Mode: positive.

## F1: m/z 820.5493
strong (>30%): 184.0720 761.4709 [C41H71NaO9P+ loss of C3H9N] 820.5456 [precursor]
medium (5-30%): 86.0961 [C5H12N+] 637.4792 762.4774 [C41H72NaO9P+•] 802.5741
weak (<5%): 57.0683 104.1064 [C5H14NO+] 146.9803 174.0879 185.0766 224.0916 313.2730 325.0019 326.0002 564.3222 593.3138 638.4809 638.5433 652.3870 760.5016 762.5324 776.5106 784.5707 786.5955 803.5883 803.6187
-> Ion C44H80NNaO9P+, likely [M+Na]+ of C44H80NO9P; structure open. Class: Glycerophospholipids. Estimated probability 0.90.

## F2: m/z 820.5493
strong (>30%): 820.5449 [precursor]
medium (5-30%): 184.0731 637.4777 761.4717 [C41H71NaO9P+ loss of C3H9N]
weak (<5%): 59.0504 71.0742 72.0802 [C4H10N+] 86.0957 [C5H12N+] 127.1200 146.9816 [C2H5NaO4P+] 467.2437 489.2335 [C25H39NaO6P+] 521.2570 526.3224 [C26H50NNaO6P+] 528.4604 [C31H62NO5+] 548.3062 567.2234 638.4840 638.5231 747.4579 755.8391 762.4780 775.4781 796.9490 802.5665
-> Ion C44H80NNaO9P+, likely [M+Na]+ of C44H80NO9P; structure open. Class: Glycerophospholipids. Estimated probability 0.90.

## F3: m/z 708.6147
strong (>30%): 411.3463 [C25H47O4+] 491.4079 [C31H55O4+] 519.4388 [C33H59O4+ loss of C10H23NO2]
medium (5-30%): 155.1424 [C10H19O+] 263.2334 409.3297 [C25H45O4+] 412.3482 463.3777 [C29H51O4+] 465.3906 [C29H53O4+] 492.4098 520.4446 547.4677 [C35H63O4+ loss of C8H19NO2]
weak (<5%): 57.0706 [C4H9+] 71.0860 [C5H11+] 81.0701 [C6H9+] 83.0850 95.0852 [C7H11+] 109.1002 111.1152 183.1767 229.1779 245.2219 257.2109 283.0196 337.2711 437.3615 [C27H49O4+] 493.4286 521.4534 [C33H61O4+ loss of C10H21NO2]
-> Lipid: TG 40:2 (C43H78O6, [M+NH4]+).

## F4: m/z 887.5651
strong (>30%): 627.5333 [C41H71O4+]
medium (5-30%): 46.0661 283.0192 [C8H12O9P+] 341.3033 [C21H41O3+] 628.5366 887.5535 [precursor]
weak (<5%): 109.0995 121.0990 133.1025 157.1023 163.1483 175.1474 177.1589 178.1631 189.1653 203.1782 217.1906 245.2203 269.2243 [C20H29+] 323.2937 327.2268 342.3049 343.2596 395.3115 439.2035 574.4822 852.7144 877.9871
-> Ion C47H84O13P+, likely [M+H]+ of C47H83O13P; structure open. Class: Glycerophospholipids. Estimated probability 0.95.

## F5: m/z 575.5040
strong (>30%): 575.5022 [precursor]
medium (5-30%): 57.0698 [C4H9+] 71.0861 [C5H11+] 81.0700 [C6H9+] 83.0854 [C6H11+] 85.1021 [C6H13+] 95.0853 [C7H11+] 109.1005 [C8H13+] 123.1167 [C9H15+] 239.2345 [C16H31O+] 263.2366 [C18H31O+]
weak (<5%): 43.0554 [C3H7+] 57.0329 [C3H5O+] 58.0746 59.0497 [C3H7O+] 67.0536 [C5H7+] 69.0689 [C5H9+] 93.0686 [C7H9+] 111.1144 121.1015 [C9H13+] 125.1275 133.1010 [C10H13+] 135.1150 149.1321 [C11H17+] 189.1550 221.2219 245.2244 [C18H29+] 319.2583
-> Ion C37H67O4+, likely [M+H-H2O]+ of C37H68O5; structure open. Class: Glycerolipids. Estimated probability 0.92.

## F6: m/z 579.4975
strong (>30%): 561.4868 [C36H65O4+ loss of H2O]
medium (5-30%): 55.0542 [C4H7+] 57.0703 [C4H9+] 81.0690 [C6H9+] 83.0857 [C6H11+] 95.0851 [C7H11+] 109.1007 [C8H13+] 123.1165 [C9H15+] 133.1016 [C10H13+] 164.9198 171.1018 [C9H15O3+] 279.2321 [C18H31O2+] 391.3588 [C26H47O2+ loss of C10H20O3] 401.3355 449.3610 [C28H49O4+ loss of C8H18O] 525.4642 [C36H61O2+ loss of 3 H2O] 543.4781 [C36H63O3+ loss of 2 H2O] 562.4861
weak (<5%): 111.1154 [C8H15+] 121.1012 [C9H13+] 155.1039 169.1231 [C10H17O2+] 173.1314 [C13H17+] 175.1454 265.2101 279.2598 300.2060 308.2621
-> Ion formula probably C36H67O5+. Estimated probability 0.82.

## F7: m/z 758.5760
strong (>30%): 184.0720 [C5H15NO4P+] 758.5665 [precursor]
medium (5-30%): 185.0750
weak (<5%): 86.0960 124.9984 740.6073
-> Ion C42H81NO8P+, likely [M+H]+ of C42H80NO8P; structure open. Class: Glycerophospholipids. Estimated probability 0.94.

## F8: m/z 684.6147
strong (>30%): 411.3452 [C25H47O4+] 439.3754 [C27H51O4+] 523.4693 [C33H63O4+ loss of C8H19NO2]
medium (5-30%): 127.1106 [C8H15O+] 299.1985 [C20H27O2+] 383.3129 [C23H43O4+] 412.3476 467.4053 [C29H55O4+] 495.4405 [C31H59O4+ loss of C10H23NO2] 524.4719
weak (<5%): 57.0694 58.0735 67.0547 71.0853 90.9763 95.0870 239.2368 313.2747 315.1869 317.2068 370.3514 384.3145 429.0910 430.0782 440.3874 468.4049 476.1707 684.6064 [precursor]
-> triacylglycerol; TG 38:0; C41H78O6; [M+NH4]+. Sum composition; the individual chains are not resolved.

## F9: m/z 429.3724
strong (>30%): 165.0900 [C10H13O2+] 429.3701 [precursor]
medium (5-30%): 57.0703 [C4H9+] 85.1005 [C6H13+] 149.0943 163.1112 [C11H15O+] 191.1035 205.1213 [C13H17O2+] 219.1366 [C14H19O2+]
weak (<5%): 43.0541 69.0716 71.0846 81.0688 83.0845 [C6H11+] 95.0850 109.1012 [C8H13+] 164.0833 166.0954 175.1114 177.0902 [C11H13O2+] 184.0723 233.1519 247.1692 261.1839 [C17H25O2+ loss of C12H24] 275.1984 289.2158 303.2278 373.3067 [C25H41O2+ loss of C4H8]
-> Composition C29H49O2+; not identified further. Class: Prenol lipids. Estimated probability 0.99.

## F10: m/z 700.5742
strong (>30%): 264.2674 [C18H34N+] 520.5085 [C34H66NO2+ loss of C6H12O6] 682.5616 [C40H76NO7+ loss of H2O]
medium (5-30%): 184.0718 252.2664 [C17H34N+] 265.2712 282.2775 [C18H36NO+] 502.4977 [C34H64NO+ loss of C6H14O7] 504.5141 [C34H66NO+ loss of C6H12O7] 521.5110 683.5635
weak (<5%): 60.0446 256.2634 444.3323 490.4978 [C33H64NO+] 503.5008
-> HexCer 18:1;O2/16:0, C40H77NO8, [M+H]+; hexosylceramide by its class-specific fragments.

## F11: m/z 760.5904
strong (>30%): 184.0726 [C5H15NO4P+]
medium (5-30%): 185.0747 760.5898 [precursor]
weak (<5%): 86.0983 104.1062 478.3345 683.4691
-> Ion C42H83NO8P+, likely [M+H]+ of C42H82NO8P; structure open. Class: Glycerophospholipids. Estimated probability 0.98.

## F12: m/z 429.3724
strong (>30%): 165.0907 [C10H13O2+] 429.3716 [precursor]
medium (5-30%): 57.0705 [C4H9+] 71.0860 [C5H11+] 81.0707 [C6H9+] 85.1011 [C6H13+] 163.1114 [C11H15O+] 164.0825 [C10H12O2+•] 175.1103 [C12H15O+] 177.0905 [C11H13O2+] 191.1061 [C12H15O2+] 201.1253 205.1204 [C13H17O2+] 215.1429 [C15H19O+] 219.1366 [C14H19O2+] 233.1502
weak (<5%): 69.0696 [C5H9+] 83.0863 97.1000 109.1007 137.1322 189.1251 219.1700 247.1686 261.1838 [C17H25O2+ loss of C12H24] 289.2157 359.2932 [C24H39O2+ loss of C5H10] 401.3411
-> Composition C29H49O2+; not identified further. Class: Prenol lipids. Estimated probability 0.99.
Candidates, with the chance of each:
- Cc1c(C)c2c(c(C)c1O)C=CC(C)(CCCC(C)CCCC(C)CCCC(C)C)O2 as [M+H]+ 12%
- Tocopherylquinone, CC1=C(C)C(=O)C(CCC(C)(O)CCCC(C)CCCC(C)CCCC(C)C)=C(C)C1=O as [M+H-H2O]+ 9%
- Cc1c(C)c2c(c(C)c1O)CCC(C)(CCCC(C)CCCC(C)CCCC(C)(C)O)O2 as [M+H-H2O]+ 4%
- 13-hydroxy-alpha-tocopherol, Cc1c(C)c2c(c(C)c1O)CCC(C)(CCCC(C)CCCC(C)CCCC(C)CO)O2 as [M+H-H2O]+ 3%
- other 72%

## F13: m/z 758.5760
strong (>30%): 184.0721 [C5H15NO4P+] 758.5679 [precursor]
weak (<5%): 60.0812 86.0967 124.9964 147.0665 147.1125
-> [M+H]+ of PC 34:2, C42H80NO8P. Estimated probability 0.99.

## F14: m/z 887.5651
strong (>30%): 627.5323 [C41H71O4+]
medium (5-30%): 269.2246 [C20H29+] 341.3021 [C21H41O3+] 628.5366 887.5535 [precursor]
weak (<5%): 46.0659 57.0701 67.0543 81.0697 85.1012 93.0695 95.0846 119.0841 135.0777 159.1146 187.1467 202.0637 203.1756 245.2229 271.2432 283.0164 342.3087 343.2611 [C23H35O2+] 361.2726 395.3119 565.3053 605.5258 876.5247
-> Ion C47H84O13P+, likely [M+H]+ of C47H83O13P; structure open. Class: Glycerophospholipids. Estimated probability 0.96.

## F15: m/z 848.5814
strong (>30%): 848.5786 [precursor]
medium (5-30%): 665.5112 789.5037 [C43H75NaO9P+ loss of C3H9N]
weak (<5%): 86.0966 [C5H12N+] 146.9807 666.5132 790.5072
-> [M+Na]+ of PC 38:4;O, C46H84NO9P. Estimated probability 0.97.

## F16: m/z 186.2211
strong (>30%): 130.1594 [C8H20N+ (piece *N(CCCC)CCCC)] 186.2213 [precursor]
medium (5-30%): 41.0393 57.0701 [C4H9+ (piece *CCCC)] 74.0971 [C4H12N+ loss of C8H16] 128.1434 [C8H18N+ (piece *N(CCCC)CCCC)]
weak (<5%): 44.0506 55.0538 58.0731 72.0810 [C4H10N+ loss of C8H18] 83.0500 83.9300 86.0968 [C5H12N+ loss of C7H16] 110.9715 171.0788
-> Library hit: Tributylamine; C12H27N; [M+H]+; CCCCN(CCCC)CCCC.

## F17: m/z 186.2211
strong (>30%): 41.0392 57.0704 [C4H9+ (piece *CCCC)] 130.1584 [C8H20N+ (piece *N(CCCC)CCCC)] 186.2200 [precursor]
medium (5-30%): 44.0499 74.0962 [C4H12N+ loss of C8H16] 100.9582
weak (<5%): 72.0807 [C4H10N+ loss of C8H18] 128.1427 [C8H18N+ (piece *N(CCCC)CCCC)] 153.0027 156.0089 158.8579
-> Putatively Tributylamine (C12H27N, [M+H]+): CCCCN(CCCC)CCCC Regioisomers cannot be ruled out by MS2.

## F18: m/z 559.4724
strong (>30%): 559.4725 [precursor]
medium (5-30%): 83.0852 [C6H11+] 523.4457 [C36H59O2+ loss of 2 H2O] 541.4590 [C36H61O3+ loss of H2O]
weak (<5%): 57.0704 [C4H9+] 69.0702 [C5H9+] 79.0531 [C6H7+] 81.0704 [C6H9+] 105.0695 [C8H9+] 109.1013 [C8H13+] 111.1173 [C8H15+] 133.1000 [C10H13+] 135.1187 151.1465 [C11H19+] 161.1327 [C12H17+] 165.1628 [C12H21+] 173.1292 189.1630 [C14H21+] 261.2209 [C18H29O+] 291.2260 301.2528 [C21H33O+] 305.2457 [C20H33O2+] 319.2624 [C21H35O2+] 403.3553 [C27H47O2+ loss of C9H16O2] 417.3695 [C28H49O2+ loss of C8H14O2] 433.3195 461.3564 542.4673 [C36H62O3+•]
-> Ion formula probably C36H63O4+. Estimated probability 0.85.

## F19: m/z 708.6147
strong (>30%): 409.3295 [C25H45O4+] 411.3442 [C25H47O4+] 435.3450 [C27H47O4+] 575.5008 [C37H67O4+ loss of C6H15NO2]
medium (5-30%): 46.0661 [C2H8N+] 71.0857 [C5H11+] 99.0807 [C6H11O+] 412.3503 436.3463 576.5079 603.5299 [C39H71O4+ loss of C4H11NO2] 708.6112 [precursor]
weak (<5%): 43.0547 [C3H7+] 57.0698 69.0709 95.0858 135.1171 173.1151 239.2330 245.2288 263.2362 381.2995 410.3323 420.1907 437.3674 491.4040 493.4185 521.4508
-> [M+NH4]+ of TG 40:2, C43H78O6 (rule-based lipid annotation).

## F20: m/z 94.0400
strong (>30%): 43.0285 52.0170 [C3H2N+ loss of CH2N2] 67.0285 [C3H3N2+ loss of HCN] 94.0384
weak (<5%): 43.0508
-> Ion C4H4N3+, likely [M+H]+ of C4H3N3; structure open. Estimated probability 0.93.
Candidates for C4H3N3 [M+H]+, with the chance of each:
- 1H-imidazole-5-carbonitrile, N#Cc1cnc[nH]1 8%
- 2-(aminomethylidene)propanedinitrile, N#CC(C#N)=CN 7%
- other 85%

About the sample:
Organism: Homo sapiens
MS platform: 6545 Q-TOF LC/MS
Study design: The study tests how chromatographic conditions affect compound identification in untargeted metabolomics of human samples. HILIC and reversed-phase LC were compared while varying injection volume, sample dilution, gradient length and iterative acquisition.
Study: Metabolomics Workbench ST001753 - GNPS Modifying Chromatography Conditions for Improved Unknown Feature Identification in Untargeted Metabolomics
